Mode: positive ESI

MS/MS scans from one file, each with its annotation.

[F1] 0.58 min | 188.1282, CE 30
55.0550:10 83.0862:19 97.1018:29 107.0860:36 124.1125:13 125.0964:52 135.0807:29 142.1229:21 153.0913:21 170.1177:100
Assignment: C9H18NO3+; most likely C9H17NO3 as [M+H]+. No structure assigned. Class: Fatty Acyls. (p = 0.98).
Peak formulas, by exact mass: 170.1177 = C9H16NO2+ loss of H2O; 153.0913 = C9H13O2+ loss of H2O + NH3; 142.1229 = C8H16NO+ loss of CH2O2; 135.0807 = C9H11O+ loss of 2 H2O + NH3; 125.0964 = C8H13O+ loss of CH5NO2; 124.1125 = C8H14N+ loss of CH2O2 + H2O; 107.0860 = C8H11+ loss of CH7NO3; 97.1018 = C7H13+ loss of C2H5NO3; 83.0862 = C6H11+; 55.0550 = C4H7+
Possible structures for C9H17NO3 [M+H]+ (probability): 0.33 9-amino-9-oxononanoic acid, NC(=O)CCCCCCCC(=O)O; 0.07 8-amino-7-oxononanoic acid, CC(N)C(=O)CCCCCC(=O)O; 0.05 8-amino-2-methyl-8-oxooctanoic acid, CC(CCCCCC(N)=O)C(=O)O; 0.55 none of these

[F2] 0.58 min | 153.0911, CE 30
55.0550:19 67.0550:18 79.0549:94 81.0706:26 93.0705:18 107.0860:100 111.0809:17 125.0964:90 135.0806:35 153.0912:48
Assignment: The ion is C9H13O2+. (p = 1.00) Possibly an in-source product of F1.
Peak formulas, by exact mass: 153.0912 = C9H13O2+ (precursor); 135.0806 = C9H11O+ loss of H2O; 125.0964 = C8H13O+ loss of CO; 111.0809 = C7H11O+ loss of C2H2O; 107.0860 = C8H11+ loss of CH2O2; 93.0705 = C7H9+ loss of C2H4O2; 81.0706 = C6H9+ loss of C3H4O2; 79.0549 = C6H7+ loss of C3H6O2; 67.0550 = C5H7+ loss of C4H6O2; 55.0550 = C4H7+ loss of C5H6O2

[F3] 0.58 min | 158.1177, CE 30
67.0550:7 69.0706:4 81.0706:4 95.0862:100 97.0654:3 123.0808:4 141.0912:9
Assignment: The ion is C8H16NO2+. (p = 1.00).
Peak formulas, by exact mass: 141.0912 = C8H13O2+ loss of NH3; 95.0862 = C7H11+ loss of CH5NO2; 81.0706 = C6H9+ loss of C2H7NO2; 69.0706 = C5H9+ loss of C3H7NO2; 67.0550 = C5H7+ loss of C3H9NO2

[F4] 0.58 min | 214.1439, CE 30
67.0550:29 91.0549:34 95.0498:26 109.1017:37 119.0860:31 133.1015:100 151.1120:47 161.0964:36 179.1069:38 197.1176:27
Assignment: The ion is C11H20NO3+. (p = 1.00).
Peak formulas, by exact mass: 197.1176 = C11H17O3+ loss of NH3; 179.1069 = C11H15O2+ loss of H2O + NH3; 161.0964 = C11H13O+ loss of 2 H2O + NH3; 151.1120 = C10H15O+ loss of CH5NO2; 133.1015 = C10H13+ loss of CH7NO3; 119.0860 = C9H11+ loss of C2H9NO3; 109.1017 = C8H13+; 95.0498 = C6H7O+; 91.0549 = C7H7+; 67.0550 = C5H7+

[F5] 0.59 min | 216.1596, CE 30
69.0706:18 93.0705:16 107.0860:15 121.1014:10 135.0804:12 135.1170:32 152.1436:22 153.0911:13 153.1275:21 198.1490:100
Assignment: C11H22NO3+; most likely C11H21NO3 as [M+H]+. No structure assigned. (p = 0.95).
Peak formulas, by exact mass: 198.1490 = C11H20NO2+ loss of H2O; 153.1275 = C10H17O+ loss of CH5NO2; 153.0911 = C9H13O2+ loss of C2H9NO; 152.1436 = C10H18N+ loss of CH2O2 + H2O; 135.1170 = C10H15+ loss of CH7NO3; 135.0804 = C9H11O+ loss of C2H11NO2; 121.1014 = C9H13+ loss of C2H9NO3; 107.0860 = C8H11+; 93.0705 = C7H9+; 69.0706 = C5H9+
Possible structures for C11H21NO3 [M+H]+ (probability): 0.19 11-amino-11-oxoundecanoic acid, NC(=O)CCCCCCCCCC(=O)O (in silico); 0.03 11-amino-2-oxoundecanoic acid, NCCCCCCCCCC(=O)C(=O)O; 0.78 none of these

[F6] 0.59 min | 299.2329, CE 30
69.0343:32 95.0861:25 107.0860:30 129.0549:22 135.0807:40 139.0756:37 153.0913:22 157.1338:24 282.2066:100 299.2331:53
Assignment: Ion C16H31N2O3+; neutral C16H30N2O3, RDBE 3; structure open.
Peak formulas, by exact mass: 299.2331 = C16H31N2O3+ (precursor); 282.2066 = C16H28NO3+ loss of NH3; 157.1338 = C8H17N2O+; 153.0913 = C9H13O2+; 139.0756 = C8H11O2+; 135.0807 = C9H11O+; 129.0549 = C6H9O3+; 107.0860 = C8H11+; 95.0861 = C7H11+; 69.0343 = C4H5O+

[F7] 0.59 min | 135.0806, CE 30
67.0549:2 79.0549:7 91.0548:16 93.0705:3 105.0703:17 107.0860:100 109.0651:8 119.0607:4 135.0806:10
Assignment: The ion is C9H11O+. Class: Benzene and substituted derivatives. (p = 1.00).
Peak formulas, by exact mass: 135.0806 = C9H11O+ (precursor); 109.0651 = C7H9O+ loss of C2H2; 107.0860 = C8H11+ loss of CO; 105.0703 = C8H9+ loss of CH2O; 91.0548 = C7H7+ loss of C2H4O; 79.0549 = C6H7+ loss of C3H4O

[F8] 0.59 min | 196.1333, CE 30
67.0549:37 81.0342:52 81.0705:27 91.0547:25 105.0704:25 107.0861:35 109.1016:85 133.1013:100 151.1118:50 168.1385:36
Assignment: The ion is C11H18NO2+. (p = 0.98).
Peak formulas, by exact mass: 168.1385 = C10H18NO+ loss of CO; 151.1118 = C10H15O+ loss of CH3NO; 133.1013 = C10H13+ loss of CH5NO2; 109.1016 = C8H13+ loss of C3H5NO2; 107.0861 = C8H11+ loss of C3H7NO2; 105.0704 = C8H9+ loss of C3H9NO2; 91.0547 = C7H7+; 81.0705 = C6H9+; 81.0342 = C5H5O+; 67.0549 = C5H7+

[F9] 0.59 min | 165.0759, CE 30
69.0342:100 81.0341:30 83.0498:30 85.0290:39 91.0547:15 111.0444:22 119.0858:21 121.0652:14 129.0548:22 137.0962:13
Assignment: The ion is C6H13O5+. (p = 1.00).
Peak formulas, by exact mass: 129.0548 = C6H9O3+ loss of 2 H2O; 111.0444 = C6H7O2+ loss of 3 H2O; 85.0290 = C4H5O2+ loss of C2H8O3; 83.0498 = C5H7O+ loss of CH6O4; 81.0341 = C5H5O+ loss of CH8O4; 69.0342 = C4H5O+ loss of C2H8O4

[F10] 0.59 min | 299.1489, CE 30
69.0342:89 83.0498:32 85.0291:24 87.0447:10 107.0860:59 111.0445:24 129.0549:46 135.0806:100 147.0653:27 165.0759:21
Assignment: C15H23O6+; most likely C15H22O6 as [M+H]+. No structure assigned. (p = 0.98).
Peak formulas, by exact mass: 165.0759 = C6H13O5+; 147.0653 = C6H11O4+; 135.0806 = C9H11O+; 129.0549 = C6H9O3+; 111.0445 = C6H7O2+; 107.0860 = C8H11+; 87.0447 = C4H7O2+; 85.0291 = C4H5O2+; 83.0498 = C5H7O+; 69.0342 = C4H5O+
Possible structures for C15H22O6 [M+H]+ (probability): 0.14 Cc1ccc(C2OCC(O)C(C(O)C(O)CO)O2)cc1C; 0.11 Cc1ccc(C2OC(CO)C(O)C(C(O)CO)O2)cc1C; 0.05 Cc1ccc(C2OCC(O)C(C(O)C(O)CO)O2)c(C)c1; 0.70 none of these

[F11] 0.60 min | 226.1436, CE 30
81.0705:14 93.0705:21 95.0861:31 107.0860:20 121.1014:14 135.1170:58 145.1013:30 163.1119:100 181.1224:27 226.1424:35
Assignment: The ion is C12H20NO3+. (p = 1.00).
Peak formulas, by exact mass: 226.1424 = C12H20NO3+ (precursor); 181.1224 = C11H17O2+ loss of CH3NO; 163.1119 = C11H15O+ loss of CH5NO2; 145.1013 = C11H13+ loss of CH7NO3; 135.1170 = C10H15+ loss of C2H5NO3; 121.1014 = C9H13+; 107.0860 = C8H11+; 95.0861 = C7H11+; 93.0705 = C7H9+; 81.0705 = C6H9+

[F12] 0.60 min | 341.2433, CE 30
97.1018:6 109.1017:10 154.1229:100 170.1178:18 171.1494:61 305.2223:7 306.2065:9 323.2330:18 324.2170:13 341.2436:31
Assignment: C18H33N2O4+; most likely C18H32N2O4 as [M+H]+. No structure assigned. (p = 0.84).
Peak formulas, by exact mass: 341.2436 = C18H33N2O4+ (precursor); 171.1494 = C9H19N2O+; 170.1178 = C9H16NO2+; 154.1229 = C9H16NO+; 109.1017 = C8H13+; 97.1018 = C7H13+

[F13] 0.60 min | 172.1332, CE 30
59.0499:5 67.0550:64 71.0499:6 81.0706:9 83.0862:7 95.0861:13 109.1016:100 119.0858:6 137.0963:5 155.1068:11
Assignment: The ion is C9H18NO2+. (p = 1.00).
Peak formulas, by exact mass: 155.1068 = C9H15O2+ loss of NH3; 137.0963 = C9H13O+ loss of H2O + NH3; 119.0858 = C9H11+ loss of 2 H2O + NH3; 109.1016 = C8H13+ loss of CH5NO2; 95.0861 = C7H11+ loss of C2H7NO2; 83.0862 = C6H11+ loss of C3H7NO2; 81.0706 = C6H9+ loss of C3H9NO2; 71.0499 = C4H7O+; 67.0550 = C5H7+; 59.0499 = C3H7O+

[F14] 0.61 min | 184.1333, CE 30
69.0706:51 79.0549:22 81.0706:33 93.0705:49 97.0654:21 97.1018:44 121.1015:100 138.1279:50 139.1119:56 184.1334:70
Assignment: The ion is C10H18NO2+. (p = 1.00).
Peak formulas, by exact mass: 184.1334 = C10H18NO2+ (precursor); 139.1119 = C9H15O+ loss of CH3NO; 138.1279 = C9H16N+ loss of CH2O2; 121.1015 = C9H13+ loss of CH5NO2; 97.1018 = C7H13+ loss of C3H5NO2; 97.0654 = C6H9O+ loss of C4H9NO; 93.0705 = C7H9+ loss of C3H9NO2; 81.0706 = C6H9+; 79.0549 = C6H7+; 69.0706 = C5H9+
Possible structures (probability): 0.08 azacycloundecane-2,11-dione, O=C1CCCCCCCCC(=O)N1 as [M+H]+; 0.05 10-amino-10-oxodecanoic acid, NC(=O)CCCCCCCCC(=O)O as [M+H-H2O]+; 0.87 none of these

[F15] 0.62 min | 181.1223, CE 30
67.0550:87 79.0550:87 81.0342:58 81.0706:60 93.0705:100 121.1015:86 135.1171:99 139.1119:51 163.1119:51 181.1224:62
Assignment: The ion is C11H17O2+. (p = 1.00).
Peak formulas, by exact mass: 181.1224 = C11H17O2+ (precursor); 163.1119 = C11H15O+ loss of H2O; 139.1119 = C9H15O+ loss of C2H2O; 135.1171 = C10H15+ loss of CH2O2; 121.1015 = C9H13+ loss of C2H4O2; 93.0705 = C7H9+ loss of C4H8O2; 81.0706 = C6H9+; 81.0342 = C5H5O+; 79.0550 = C6H7+; 67.0550 = C5H7+

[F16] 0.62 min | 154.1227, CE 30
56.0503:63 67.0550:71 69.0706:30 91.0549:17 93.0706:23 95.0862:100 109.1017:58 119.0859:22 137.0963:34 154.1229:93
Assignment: The ion is C9H16NO+. (p = 1.00) Possibly an in-source product of F12.
Peak formulas, by exact mass: 154.1229 = C9H16NO+ (precursor); 137.0963 = C9H13O+ loss of NH3; 119.0859 = C9H11+ loss of H2O + NH3; 109.1017 = C8H13+ loss of CH3NO; 95.0862 = C7H11+ loss of C2H5NO; 93.0706 = C7H9+ loss of C2H7NO; 91.0549 = C7H7+ loss of C2H9NO; 69.0706 = C5H9+ loss of C4H7NO; 67.0550 = C5H7+ loss of C4H9NO; 56.0503 = C3H6N+ loss of C6H10O

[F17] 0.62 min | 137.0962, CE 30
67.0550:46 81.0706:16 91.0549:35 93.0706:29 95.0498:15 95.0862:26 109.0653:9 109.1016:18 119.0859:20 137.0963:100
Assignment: The ion is C9H13O+. (p = 1.00) May be an in-source fragment of F16.
Peak formulas, by exact mass: 137.0963 = C9H13O+ (precursor); 119.0859 = C9H11+ loss of H2O; 109.1016 = C8H13+ loss of CO; 109.0653 = C7H9O+ loss of C2H4; 95.0862 = C7H11+ loss of C2H2O; 95.0498 = C6H7O+ loss of C3H6; 93.0706 = C7H9+ loss of C2H4O; 91.0549 = C7H7+ loss of C2H6O; 81.0706 = C6H9+ loss of C3H4O; 67.0550 = C5H7+ loss of C4H6O

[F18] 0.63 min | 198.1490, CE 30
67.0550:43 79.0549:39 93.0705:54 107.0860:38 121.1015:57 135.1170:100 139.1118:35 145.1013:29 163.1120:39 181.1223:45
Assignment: The ion is C11H20NO2+. (p = 1.00).
Peak formulas, by exact mass: 181.1223 = C11H17O2+ loss of NH3; 163.1120 = C11H15O+ loss of H2O + NH3; 145.1013 = C11H13+ loss of 2 H2O + NH3; 139.1118 = C9H15O+ loss of C2H5NO; 135.1170 = C10H15+ loss of CH5NO2; 121.1015 = C9H13+ loss of C2H7NO2; 107.0860 = C8H11+ loss of C3H9NO2; 93.0705 = C7H9+; 79.0549 = C6H7+; 67.0550 = C5H7+

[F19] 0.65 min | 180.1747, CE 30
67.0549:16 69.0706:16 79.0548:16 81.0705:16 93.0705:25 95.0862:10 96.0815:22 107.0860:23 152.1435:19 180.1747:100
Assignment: The ion is C12H22N+. (p = 1.00).
Peak formulas, by exact mass: 180.1747 = C12H22N+ (precursor); 152.1435 = C10H18N+ loss of C2H4; 107.0860 = C8H11+ loss of C4H11N; 96.0815 = C6H10N+ loss of C6H12; 95.0862 = C7H11+ loss of C5H11N; 93.0705 = C7H9+ loss of C5H13N; 81.0705 = C6H9+ loss of C6H13N; 79.0548 = C6H7+; 69.0706 = C5H9+; 67.0549 = C5H7+

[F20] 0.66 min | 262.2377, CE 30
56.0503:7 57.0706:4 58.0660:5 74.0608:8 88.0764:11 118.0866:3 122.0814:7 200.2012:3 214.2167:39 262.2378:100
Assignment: The ion is C14H32NO3+. (p = 0.98).
Peak formulas, by exact mass: 262.2378 = C14H32NO3+ (precursor); 214.2167 = C13H28NO+ loss of CH4O2; 200.2012 = C12H26NO+ loss of C2H6O2; 122.0814 = C4H12NO3+; 118.0866 = C5H12NO2+; 88.0764 = C4H10NO+; 74.0608 = C3H8NO+; 58.0660 = C3H8N+; 57.0706 = C4H9+; 56.0503 = C3H6N+
